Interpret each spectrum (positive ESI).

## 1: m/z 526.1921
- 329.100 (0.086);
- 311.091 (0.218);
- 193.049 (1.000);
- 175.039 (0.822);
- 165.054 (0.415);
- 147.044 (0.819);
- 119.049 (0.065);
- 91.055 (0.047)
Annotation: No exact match. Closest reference: Asperulosidic acid, CC(=O)OCC1=CC(O)C2C(C(=O)O)=COC(OC3OC(CO)C(O)C(O)C3O)C12 ([M+NH4]+ 450.1606), shifted by +76.0313 (+C6H4). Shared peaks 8, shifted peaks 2. Formula C24H28O12, [M+NH4]+. Treat the relationship as a lead only. It comes off at 292 s.
Annotated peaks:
- m/z 193.049 C10H9O4+
- m/z 175.039 C10H7O3+
- m/z 165.054 C9H9O3+
- m/z 147.044 C9H7O2+
- m/z 119.049 C8H7O+
- m/z 91.055 C7H7+

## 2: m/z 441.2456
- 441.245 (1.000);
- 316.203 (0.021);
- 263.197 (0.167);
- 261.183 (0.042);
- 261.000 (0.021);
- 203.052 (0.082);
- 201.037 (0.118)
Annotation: Ion C21H38NaO8+, likely [M+Na]+ of C21H38O8; structure open. It comes off at 292 s.
Annotated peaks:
- m/z 441.245 C21H38NaO8+ precursor
- m/z 316.203 C20H28O3+•
- m/z 263.197 C15H28NaO2+ (C6H10O6 lost)
- m/z 261.183 C15H26NaO2+ (C6H12O6 lost)
- m/z 203.052 C6H12NaO6+
- m/z 201.037 C6H10NaO6+

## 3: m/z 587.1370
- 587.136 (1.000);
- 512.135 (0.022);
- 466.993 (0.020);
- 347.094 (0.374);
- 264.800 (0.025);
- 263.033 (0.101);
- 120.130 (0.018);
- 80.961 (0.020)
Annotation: Composition C26H28NaO14+; not identified further. Likely class: Anthracenes. It comes off at 284 s.
Annotated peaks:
- m/z 587.136 C26H28NaO14+ precursor
- m/z 347.094 C12H20NaO10+
Chance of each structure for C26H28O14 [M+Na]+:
- O=C1c2cccc(O)c2C(=O)c2c(OC3OC(CO)C(OC4OC(CO)C(O)C(O)C4O)C(O)C3O)cccc21: 0.21
- other: 0.79

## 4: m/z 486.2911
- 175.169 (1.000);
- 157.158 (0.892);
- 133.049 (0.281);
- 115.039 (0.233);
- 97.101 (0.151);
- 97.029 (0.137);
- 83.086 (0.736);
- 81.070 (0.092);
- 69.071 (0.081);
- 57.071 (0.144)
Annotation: Ion C21H44NO11+, likely [M+NH4]+ of C21H40O11; structure open. Likely class: Fatty Acyls. It comes off at 280 s.
Annotated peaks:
- m/z 175.169 C10H23O2+
- m/z 157.158 C10H21O+
- m/z 133.049 C5H9O4+
- m/z 115.039 C5H7O3+
- m/z 97.101 C7H13+
- m/z 97.029 C5H5O2+
- m/z 83.086 C6H11+
- m/z 81.070 C6H9+
- m/z 69.071 C5H9+
- m/z 57.071 C4H9+

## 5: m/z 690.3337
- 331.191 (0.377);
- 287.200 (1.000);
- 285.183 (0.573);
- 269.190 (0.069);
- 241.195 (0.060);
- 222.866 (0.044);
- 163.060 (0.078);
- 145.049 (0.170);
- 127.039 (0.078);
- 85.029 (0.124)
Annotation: Ion C32H52NO15+, likely [M+NH4]+ of C32H48O15; structure open. Likely class: Prenol lipids. It comes off at 287 s.
Annotated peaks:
- m/z 331.191 C20H27O4+
- m/z 287.200 C19H27O2+
- m/z 285.183 C19H25O2+
- m/z 269.190 C19H25O+
- m/z 241.195 C18H25+
- m/z 163.060 C6H11O5+
- m/z 145.049 C6H9O4+
- m/z 127.039 C6H7O3+
- m/z 85.029 C4H5O2+

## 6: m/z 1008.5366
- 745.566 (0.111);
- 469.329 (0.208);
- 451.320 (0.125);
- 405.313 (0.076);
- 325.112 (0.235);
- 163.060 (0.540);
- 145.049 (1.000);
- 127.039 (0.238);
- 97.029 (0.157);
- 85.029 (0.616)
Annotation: Ion C48H82NO21+, likely [M+NH4]+ of C48H78O21; structure open. It comes off at 265 s.
Annotated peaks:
- m/z 469.329 C30H45O4+
- m/z 451.320 C30H43O3+
- m/z 405.313 C29H41O+
- m/z 325.112 C12H21O10+
- m/z 163.060 C6H11O5+
- m/z 145.049 C6H9O4+
- m/z 127.039 C6H7O3+
- m/z 97.029 C5H5O2+
- m/z 85.029 C4H5O2+

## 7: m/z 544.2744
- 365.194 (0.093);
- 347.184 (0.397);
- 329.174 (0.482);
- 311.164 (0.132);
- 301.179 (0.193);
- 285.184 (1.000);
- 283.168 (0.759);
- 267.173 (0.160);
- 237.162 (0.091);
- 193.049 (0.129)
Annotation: Ion C26H42NO11+, likely [M+NH4]+ of C26H38O11; structure open. It comes off at 258 s.
Annotated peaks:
- m/z 365.194 C20H29O6+ (C6H13NO5 lost)
- m/z 347.184 C20H27O5+ (C6H15NO6 lost)
- m/z 301.179 C19H25O3+
- m/z 285.184 C19H25O2+
- m/z 283.168 C19H23O2+
- m/z 267.173 C19H23O+
- m/z 193.049 C10H9O4+

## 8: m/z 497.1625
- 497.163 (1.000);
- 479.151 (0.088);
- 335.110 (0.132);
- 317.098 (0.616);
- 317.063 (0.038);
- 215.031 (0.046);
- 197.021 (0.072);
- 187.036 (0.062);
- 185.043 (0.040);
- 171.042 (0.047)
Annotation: Level 3: related to the [M+Na]+ ion of Asperulosidic acid, CC(=O)OCC1=CC(O)C2C(C(=O)O)=COC(OC3OC(CO)C(O)C(O)C3O)C12, with +C3H6 (+42.0470 Da). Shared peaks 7, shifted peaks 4. Ion C21H30NaO12+, neutral C21H30O12. The formula is firmer than the structure. It comes off at 279 s.
Annotated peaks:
- m/z 497.163 C21H30NaO12+ precursor
- m/z 479.151 C21H28NaO11+ (H2O lost)
- m/z 335.110 C15H20NaO7+ (C6H10O5 lost)
- m/z 317.098 C15H18NaO6+ (C6H12O6 lost)
- m/z 215.031 C10H8NaO4+
- m/z 197.021 C10H6NaO3+
- m/z 187.036 C9H8NaO3+
- m/z 185.043 C6H10NaO5+
- m/z 171.042 C9H8NaO2+

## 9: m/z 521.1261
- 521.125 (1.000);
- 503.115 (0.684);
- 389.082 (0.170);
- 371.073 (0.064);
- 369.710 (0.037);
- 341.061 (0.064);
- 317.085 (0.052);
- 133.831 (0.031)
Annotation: Tentative composition C22H26NaO13+. It comes off at 270 s.
Annotated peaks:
- m/z 521.125 C22H26NaO13+ precursor
- m/z 503.115 C22H24NaO12+ (H2O lost)
- m/z 389.082 C17H18NaO9+ (C5H8O4 lost)
- m/z 371.073 C17H16NaO8+ (C5H10O5 lost)
- m/z 341.061 C16H14NaO7+ (C6H12O6 lost)
- m/z 317.085 C13H17O9+

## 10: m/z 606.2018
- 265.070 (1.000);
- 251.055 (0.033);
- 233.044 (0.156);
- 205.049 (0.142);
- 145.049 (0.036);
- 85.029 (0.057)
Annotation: Ion C25H36NO16+, likely [M+NH4]+ of C25H32O16; structure open. It comes off at 260 s.
Annotated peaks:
- m/z 265.070 C13H13O6+
- m/z 233.044 C12H9O5+
- m/z 205.049 C11H9O4+
- m/z 85.029 C4H5O2+

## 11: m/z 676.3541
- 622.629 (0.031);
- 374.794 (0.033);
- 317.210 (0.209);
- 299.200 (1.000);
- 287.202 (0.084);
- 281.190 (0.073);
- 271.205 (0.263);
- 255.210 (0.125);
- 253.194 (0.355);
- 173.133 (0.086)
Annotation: Ion C32H54NO14+, likely [M+NH4]+ of C32H50O14; structure open. It comes off at 284 s.
Annotated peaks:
- m/z 317.210 C20H29O3+
- m/z 299.200 C20H27O2+
- m/z 281.190 C20H25O+
- m/z 271.205 C19H27O+
- m/z 255.210 C19H27+
- m/z 253.194 C19H25+
- m/z 173.133 C13H17+

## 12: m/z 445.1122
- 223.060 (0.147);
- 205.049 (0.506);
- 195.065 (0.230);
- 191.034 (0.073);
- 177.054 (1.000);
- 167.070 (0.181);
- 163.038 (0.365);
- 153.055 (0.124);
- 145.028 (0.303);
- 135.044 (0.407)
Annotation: Composition C22H21O10+; not identified further. It comes off at 257 s.
Annotated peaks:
- m/z 223.060 C11H11O5+
- m/z 205.049 C11H9O4+
- m/z 195.065 C10H11O4+
- m/z 191.034 C10H7O4+
- m/z 177.054 C10H9O3+
- m/z 167.070 C9H11O3+
- m/z 163.038 C9H7O3+
- m/z 153.055 C8H9O3+
- m/z 145.028 C9H5O2+
- m/z 135.044 C8H7O2+

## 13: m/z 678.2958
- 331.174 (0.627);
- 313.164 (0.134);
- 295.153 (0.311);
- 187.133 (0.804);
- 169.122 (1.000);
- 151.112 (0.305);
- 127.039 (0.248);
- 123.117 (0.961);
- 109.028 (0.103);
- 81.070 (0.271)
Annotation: Ion C30H48NO16+, likely [M+NH4]+ of C30H44O16; structure open. It comes off at 281 s.
Annotated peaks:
- m/z 331.174 C16H27O7+
- m/z 313.164 C16H25O6+
- m/z 295.153 C16H23O5+
- m/z 187.133 C10H19O3+
- m/z 169.122 C10H17O2+
- m/z 151.112 C10H15O+
- m/z 127.039 C6H7O3+
- m/z 123.117 C9H15+
- m/z 109.028 C6H5O2+
- m/z 81.070 C6H9+

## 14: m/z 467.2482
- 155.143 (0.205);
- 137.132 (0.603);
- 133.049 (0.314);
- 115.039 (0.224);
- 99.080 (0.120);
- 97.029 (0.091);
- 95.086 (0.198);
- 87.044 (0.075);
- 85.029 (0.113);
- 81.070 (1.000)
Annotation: Composition C21H39O11+; not identified further. It comes off at 266 s.
Annotated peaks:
- m/z 155.143 C10H19O+
- m/z 137.132 C10H17+
- m/z 133.049 C5H9O4+
- m/z 115.039 C5H7O3+
- m/z 99.080 C6H11O+
- m/z 97.029 C5H5O2+
- m/z 95.086 C7H11+
- m/z 87.044 C4H7O2+
- m/z 85.029 C4H5O2+
- m/z 81.070 C6H9+

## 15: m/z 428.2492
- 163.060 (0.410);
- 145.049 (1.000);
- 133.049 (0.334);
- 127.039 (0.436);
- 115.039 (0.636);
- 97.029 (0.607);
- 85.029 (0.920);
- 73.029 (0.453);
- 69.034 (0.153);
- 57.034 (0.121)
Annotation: Ion C18H38NO10+, likely [M+NH4]+ of C18H34O10; structure open. Likely class: Fatty Acyls. It comes off at 291 s.
Annotated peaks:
- m/z 163.060 C6H11O5+
- m/z 145.049 C6H9O4+
- m/z 133.049 C5H9O4+
- m/z 127.039 C6H7O3+
- m/z 115.039 C5H7O3+
- m/z 97.029 C5H5O2+
- m/z 85.029 C4H5O2+
- m/z 73.029 C3H5O2+
- m/z 69.034 C4H5O+
- m/z 57.034 C3H5O+
Chance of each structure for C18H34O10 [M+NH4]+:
- CCCCCCCOC1OC(COC2OCC(O)C(O)C2O)C(O)C(O)C1O (in silico): 0.20
- other: 0.80

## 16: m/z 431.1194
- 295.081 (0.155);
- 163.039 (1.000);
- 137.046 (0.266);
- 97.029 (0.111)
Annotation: Ion C19H19N4O8+, likely [M+H]+ of C19H18N4O8; structure open. It comes off at 250 s.
Annotated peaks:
- m/z 295.081 C14H15O7+ (C5H4N4O lost)
- m/z 163.039 C9H7O3+
- m/z 137.046 C5H5N4O+
- m/z 97.029 C5H5O2+

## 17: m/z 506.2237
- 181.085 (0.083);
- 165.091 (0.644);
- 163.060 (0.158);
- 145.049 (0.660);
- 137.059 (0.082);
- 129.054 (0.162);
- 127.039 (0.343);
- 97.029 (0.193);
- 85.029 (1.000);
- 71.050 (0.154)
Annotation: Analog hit: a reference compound | C=CCc1ccc(OC2OC(COC3OC(CO)C(O)C(O)C3O)C(O)C(O)C2O)c(O)c1 | [M+NH4]+ | delta +14.0157 | +CH2. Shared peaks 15, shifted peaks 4. Likely C22H32O12, observed as [M+NH4]+. Most simply one more CH2 (methylated form or homolog), position undetermined. Treat the relationship as a lead only. It comes off at 272 s.
Annotated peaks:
- m/z 165.091 C10H13O2+
- m/z 163.060 C6H11O5+
- m/z 145.049 C6H9O4+
- m/z 137.059 C8H9O2+
- m/z 129.054 C6H9O3+
- m/z 127.039 C6H7O3+
- m/z 97.029 C5H5O2+
- m/z 85.029 C4H5O2+
- m/z 71.050 C4H7O+

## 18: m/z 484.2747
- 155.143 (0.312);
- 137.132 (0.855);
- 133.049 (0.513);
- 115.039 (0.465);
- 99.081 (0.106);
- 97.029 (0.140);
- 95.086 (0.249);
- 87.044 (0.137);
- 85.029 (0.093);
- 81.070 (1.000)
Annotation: Ion C21H42NO11+, likely [M+NH4]+ of C21H38O11; structure open. It comes off at 266 s.
Annotated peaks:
- m/z 155.143 C10H19O+
- m/z 137.132 C10H17+
- m/z 133.049 C5H9O4+
- m/z 115.039 C5H7O3+
- m/z 99.081 C6H11O+
- m/z 97.029 C5H5O2+
- m/z 95.086 C7H11+
- m/z 87.044 C4H7O2+
- m/z 85.029 C4H5O2+
- m/z 81.070 C6H9+

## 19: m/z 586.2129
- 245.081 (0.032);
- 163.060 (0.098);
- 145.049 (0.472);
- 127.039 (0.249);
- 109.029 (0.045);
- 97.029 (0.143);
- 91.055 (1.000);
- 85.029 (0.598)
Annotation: Ion C26H36NO14+, likely [M+NH4]+ of C26H32O14; structure open. It comes off at 281 s.
Annotated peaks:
- m/z 163.060 C6H11O5+
- m/z 145.049 C6H9O4+
- m/z 127.039 C6H7O3+
- m/z 109.029 C6H5O2+
- m/z 97.029 C5H5O2+
- m/z 91.055 C7H7+
- m/z 85.029 C4H5O2+

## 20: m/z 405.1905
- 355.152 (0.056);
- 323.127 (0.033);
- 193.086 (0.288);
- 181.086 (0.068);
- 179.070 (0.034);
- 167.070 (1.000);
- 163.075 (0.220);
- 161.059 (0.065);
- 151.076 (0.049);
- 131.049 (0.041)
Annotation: Composition C22H29O7+; not identified further. It comes off at 273 s.
Annotated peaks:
- m/z 355.152 C21H23O5+ (CH6O2 lost)
- m/z 193.086 C11H13O3+
- m/z 181.086 C10H13O3+
- m/z 167.070 C9H11O3+
- m/z 163.075 C10H11O2+
- m/z 161.059 C10H9O2+
- m/z 151.076 C9H11O2+
- m/z 131.049 C9H7O+

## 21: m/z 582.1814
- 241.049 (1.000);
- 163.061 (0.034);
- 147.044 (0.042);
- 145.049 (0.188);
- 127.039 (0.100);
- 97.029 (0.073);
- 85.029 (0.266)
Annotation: Ion C26H32NO14+, likely [M+NH4]+ of C26H28O14; structure open. Likely class: Anthracenes. It comes off at 284 s.
Annotated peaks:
- m/z 241.049 C14H9O4+
- m/z 147.044 C9H7O2+
- m/z 145.049 C6H9O4+
- m/z 127.039 C6H7O3+
- m/z 97.029 C5H5O2+
- m/z 85.029 C4H5O2+

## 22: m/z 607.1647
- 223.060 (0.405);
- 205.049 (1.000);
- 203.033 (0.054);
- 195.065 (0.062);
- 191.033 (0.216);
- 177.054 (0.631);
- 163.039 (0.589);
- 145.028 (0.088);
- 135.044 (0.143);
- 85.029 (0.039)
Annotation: Composition C28H31O15+; not identified further. It comes off at 257 s.
Annotated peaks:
- m/z 223.060 C11H11O5+
- m/z 205.049 C11H9O4+
- m/z 203.033 C11H7O4+
- m/z 195.065 C10H11O4+
- m/z 191.033 C10H7O4+
- m/z 177.054 C10H9O3+
- m/z 163.039 C9H7O3+
- m/z 145.028 C9H5O2+
- m/z 135.044 C8H7O2+

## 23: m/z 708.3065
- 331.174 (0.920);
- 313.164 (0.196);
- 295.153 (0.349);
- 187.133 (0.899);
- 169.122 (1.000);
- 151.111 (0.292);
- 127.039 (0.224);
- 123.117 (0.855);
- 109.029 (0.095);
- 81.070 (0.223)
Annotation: Ion C31H50NO17+, likely [M+NH4]+ of C31H46O17; structure open. It comes off at 272 s.
Annotated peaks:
- m/z 331.174 C16H27O7+
- m/z 313.164 C16H25O6+
- m/z 295.153 C16H23O5+
- m/z 187.133 C10H19O3+
- m/z 169.122 C10H17O2+
- m/z 151.111 C10H15O+
- m/z 127.039 C6H7O3+
- m/z 123.117 C9H15+
- m/z 109.029 C6H5O2+
- m/z 81.070 C6H9+

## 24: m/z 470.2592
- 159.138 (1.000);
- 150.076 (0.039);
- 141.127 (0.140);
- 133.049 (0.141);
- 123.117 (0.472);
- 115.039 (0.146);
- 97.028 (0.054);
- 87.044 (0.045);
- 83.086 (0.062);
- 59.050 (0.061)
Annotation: Ion C20H40NO11+, likely [M+NH4]+ of C20H36O11; structure open. Likely class: Fatty Acyls. It comes off at 255 s.
Annotated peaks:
- m/z 159.138 C9H19O2+
- m/z 141.127 C9H17O+
- m/z 133.049 C5H9O4+
- m/z 123.117 C9H15+
- m/z 115.039 C5H7O3+
- m/z 97.028 C5H5O2+
- m/z 87.044 C4H7O2+
- m/z 83.086 C6H11+
- m/z 59.050 C3H7O+

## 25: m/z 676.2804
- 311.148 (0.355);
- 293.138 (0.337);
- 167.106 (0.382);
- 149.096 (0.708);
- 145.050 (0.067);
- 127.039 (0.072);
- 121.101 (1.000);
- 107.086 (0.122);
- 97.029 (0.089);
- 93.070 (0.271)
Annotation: Ion C30H46NO16+, likely [M+NH4]+ of C30H42O16; structure open. It comes off at 274 s.
Annotated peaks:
- m/z 311.148 C16H23O6+
- m/z 293.138 C16H21O5+
- m/z 167.106 C10H15O2+
- m/z 149.096 C10H13O+
- m/z 145.050 C6H9O4+
- m/z 127.039 C6H7O3+
- m/z 121.101 C9H13+
- m/z 107.086 C8H11+
- m/z 97.029 C5H5O2+
- m/z 93.070 C7H9+

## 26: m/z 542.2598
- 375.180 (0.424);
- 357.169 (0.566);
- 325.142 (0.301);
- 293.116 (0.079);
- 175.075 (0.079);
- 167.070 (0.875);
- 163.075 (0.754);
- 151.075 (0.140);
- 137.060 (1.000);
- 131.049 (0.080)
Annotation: Ion C26H40NO11+, likely [M+NH4]+ of C26H36O11; structure open. It comes off at 279 s.
Annotated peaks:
- m/z 375.180 C21H27O6+ (C5H13NO5 lost)
- m/z 293.116 C19H17O3+
- m/z 175.075 C11H11O2+
- m/z 167.070 C9H11O3+
- m/z 163.075 C10H11O2+
- m/z 151.075 C9H11O2+
- m/z 137.060 C8H9O2+
- m/z 131.049 C9H7O+

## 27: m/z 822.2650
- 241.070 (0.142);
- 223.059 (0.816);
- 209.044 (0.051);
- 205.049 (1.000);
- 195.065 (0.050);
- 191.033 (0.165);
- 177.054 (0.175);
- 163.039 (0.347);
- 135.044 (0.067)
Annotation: Ion C34H48NO22+, likely [M+NH4]+ of C34H44O22; structure open. It comes off at 256 s.
Annotated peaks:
- m/z 241.070 C11H13O6+
- m/z 223.059 C11H11O5+
- m/z 209.044 C10H9O5+
- m/z 205.049 C11H9O4+
- m/z 195.065 C10H11O4+
- m/z 191.033 C10H7O4+
- m/z 177.054 C10H9O3+
- m/z 163.039 C9H7O3+
- m/z 135.044 C8H7O2+

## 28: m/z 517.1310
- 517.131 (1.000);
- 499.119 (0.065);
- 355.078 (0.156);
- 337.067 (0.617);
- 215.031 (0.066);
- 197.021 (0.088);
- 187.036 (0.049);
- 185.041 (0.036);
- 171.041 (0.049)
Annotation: Ion C23H26NaO12+, likely [M+Na]+ of C23H26O12; structure open. It comes off at 286 s.
Annotated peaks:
- m/z 517.131 C23H26NaO12+ precursor
- m/z 499.119 C23H24NaO11+ (H2O lost)
- m/z 355.078 C17H16NaO7+ (C6H10O5 lost)
- m/z 337.067 C17H14NaO6+ (C6H12O6 lost)
- m/z 215.031 C10H8NaO4+
- m/z 197.021 C10H6NaO3+
- m/z 187.036 C9H8NaO3+
- m/z 185.041 C6H10NaO5+
- m/z 171.041 C9H8NaO2+
Chance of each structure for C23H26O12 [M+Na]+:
- O=C(O)C1=COC(OC2OC(CO)C(O)C(O)C2O)C2C(COC(=O)c3ccccc3)=CCC12O: 0.44
- other: 0.56

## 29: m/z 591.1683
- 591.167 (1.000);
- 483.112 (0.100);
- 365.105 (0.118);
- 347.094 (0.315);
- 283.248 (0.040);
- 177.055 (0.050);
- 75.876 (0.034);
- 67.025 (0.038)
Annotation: Ion C26H32NaO14+, likely [M+Na]+ of C26H32O14; structure open. It comes off at 279 s.
Annotated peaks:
- m/z 591.167 C26H32NaO14+ precursor
- m/z 365.105 C12H22NaO11+
- m/z 347.094 C12H20NaO10+
- m/z 177.055 C10H9O3+
Chance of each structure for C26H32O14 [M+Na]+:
- O=C(OCc1ccccc1)c1c(O)cccc1OC1OC(COC2OC(CO)C(O)C(O)C2O)C(O)C(O)C1O (in silico): 0.13
- other: 0.87

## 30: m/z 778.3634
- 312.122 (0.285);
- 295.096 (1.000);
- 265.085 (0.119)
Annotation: No annotation. It comes off at 267 s.

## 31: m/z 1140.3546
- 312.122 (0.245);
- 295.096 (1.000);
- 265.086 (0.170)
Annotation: No annotation. It comes off at 267 s.

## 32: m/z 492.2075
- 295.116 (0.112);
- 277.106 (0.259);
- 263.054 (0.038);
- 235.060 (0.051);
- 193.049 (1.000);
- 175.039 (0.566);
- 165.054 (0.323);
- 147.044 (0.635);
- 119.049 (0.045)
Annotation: Level 3: related to the [M+NH4]+ ion of Asperulosidic acid, CC(=O)OCC1=CC(O)C2C(C(=O)O)=COC(OC3OC(CO)C(O)C(O)C3O)C12, with +C3H6 (+42.0470 Da). (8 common, 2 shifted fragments) So [M+NH4]+ of C21H30O12. The formula is firmer than the structure. It comes off at 280 s.
Annotated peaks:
- m/z 295.116 C15H19O6+ (C6H15NO6 lost)
- m/z 235.060 C12H11O5+
- m/z 193.049 C10H9O4+
- m/z 175.039 C10H7O3+
- m/z 165.054 C9H9O3+
- m/z 147.044 C9H7O2+
- m/z 119.049 C8H7O+

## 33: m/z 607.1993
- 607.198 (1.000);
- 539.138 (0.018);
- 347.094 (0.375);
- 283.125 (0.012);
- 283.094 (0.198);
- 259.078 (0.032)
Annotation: Ion C27H36NaO14+, likely [M+Na]+ of C27H36O14; structure open. It comes off at 277 s.
Annotated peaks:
- m/z 607.198 C27H36NaO14+ precursor
- m/z 347.094 C12H20NaO10+
- m/z 283.094 C15H16NaO4+
- m/z 259.078 C9H16NaO7+
Chance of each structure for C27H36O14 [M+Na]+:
- COc1cc2ccc(=O)oc2c(CC=C(C)C)c1OC1OC(COC2OC(CO)C(O)C(O)C2O)C(O)C(O)C1O: 0.13
- other: 0.87

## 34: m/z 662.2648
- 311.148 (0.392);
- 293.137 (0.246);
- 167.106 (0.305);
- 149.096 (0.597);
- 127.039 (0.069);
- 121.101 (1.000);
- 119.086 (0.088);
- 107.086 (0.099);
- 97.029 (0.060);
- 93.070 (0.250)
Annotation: Ion C29H44NO16+, likely [M+NH4]+ of C29H40O16; structure open. It comes off at 281 s.
Annotated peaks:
- m/z 311.148 C16H23O6+
- m/z 293.137 C16H21O5+
- m/z 167.106 C10H15O2+
- m/z 149.096 C10H13O+
- m/z 127.039 C6H7O3+
- m/z 121.101 C9H13+
- m/z 119.086 C9H11+
- m/z 107.086 C8H11+
- m/z 97.029 C5H5O2+
- m/z 93.070 C7H9+

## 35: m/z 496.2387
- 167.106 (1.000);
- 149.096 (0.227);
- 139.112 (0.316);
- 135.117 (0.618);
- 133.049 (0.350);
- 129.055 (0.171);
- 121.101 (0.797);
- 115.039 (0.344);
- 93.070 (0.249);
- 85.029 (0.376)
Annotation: Ion C21H38NO12+, likely [M+NH4]+ of C21H34O12; structure open. It comes off at 259 s.
Annotated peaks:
- m/z 167.106 C10H15O2+
- m/z 149.096 C10H13O+
- m/z 139.112 C9H15O+
- m/z 135.117 C10H15+
- m/z 133.049 C5H9O4+
- m/z 129.055 C6H9O3+
- m/z 121.101 C9H13+
- m/z 115.039 C5H7O3+
- m/z 93.070 C7H9+
- m/z 85.029 C4H5O2+

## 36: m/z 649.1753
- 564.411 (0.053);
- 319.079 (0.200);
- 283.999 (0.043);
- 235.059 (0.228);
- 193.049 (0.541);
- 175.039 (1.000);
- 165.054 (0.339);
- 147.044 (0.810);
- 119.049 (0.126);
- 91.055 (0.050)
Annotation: Tentative composition C30H33O16+. It comes off at 268 s.
Annotated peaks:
- m/z 319.079 C16H15O7+
- m/z 235.059 C12H11O5+
- m/z 193.049 C10H9O4+
- m/z 175.039 C10H7O3+
- m/z 165.054 C9H9O3+
- m/z 147.044 C9H7O2+
- m/z 119.049 C8H7O+
- m/z 91.055 C7H7+

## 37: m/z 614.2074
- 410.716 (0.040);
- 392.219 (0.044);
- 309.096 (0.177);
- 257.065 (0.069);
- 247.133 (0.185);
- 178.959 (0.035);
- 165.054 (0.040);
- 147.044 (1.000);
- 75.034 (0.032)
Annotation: Ion C27H36NO15+, likely [M+NH4]+ of C27H32O15; structure open. It comes off at 275 s.
Annotated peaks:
- m/z 309.096 C15H17O7+
- m/z 257.065 C11H13O7+
- m/z 247.133 C15H19O3+
- m/z 147.044 C9H7O2+

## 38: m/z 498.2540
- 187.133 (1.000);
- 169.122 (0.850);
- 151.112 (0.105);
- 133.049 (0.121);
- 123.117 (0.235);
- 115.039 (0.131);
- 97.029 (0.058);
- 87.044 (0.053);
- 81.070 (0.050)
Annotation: Ion C21H40NO12+, likely [M+NH4]+ of C21H36O12; structure open. It comes off at 270 s.
Annotated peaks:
- m/z 187.133 C10H19O3+
- m/z 169.122 C10H17O2+
- m/z 151.112 C10H15O+
- m/z 133.049 C5H9O4+
- m/z 123.117 C9H15+
- m/z 115.039 C5H7O3+
- m/z 97.029 C5H5O2+
- m/z 87.044 C4H7O2+
- m/z 81.070 C6H9+

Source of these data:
Source: Pentas
MS platform: Orbitrap Fusion
Study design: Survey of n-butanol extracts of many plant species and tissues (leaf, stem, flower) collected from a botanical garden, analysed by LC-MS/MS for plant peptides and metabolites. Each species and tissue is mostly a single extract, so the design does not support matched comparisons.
Setting: botanical garden, adult live plants
Material: stem
Project: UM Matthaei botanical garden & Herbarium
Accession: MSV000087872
